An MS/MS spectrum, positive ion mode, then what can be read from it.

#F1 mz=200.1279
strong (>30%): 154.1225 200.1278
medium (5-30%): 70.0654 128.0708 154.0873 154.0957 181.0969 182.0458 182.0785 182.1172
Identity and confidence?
The ion is C10H18NO3+. Observed at 0.4 min.
Assigned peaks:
  70.0654 = C4H8N+ (C6H10O3 lost)
  128.0708 = C6H10NO2+ (C4H8O lost)
  154.1225 = C9H16NO+ (CH2O2 lost)
  182.1172 = C10H16NO2+ (H2O lost)
  200.1278 = C10H18NO3+ (precursor)

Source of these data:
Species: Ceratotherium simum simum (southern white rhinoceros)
Acquired on: Q Exactive
Sex: female
Material: feces
Health: healthy
Latitude and longitude as deposited: 32.88 N, 117.23 W
Method: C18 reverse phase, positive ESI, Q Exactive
Setting: zoo
Extract: methanol-water (1:1)
Project: SD Zoo - Rhino fecal samples 2019
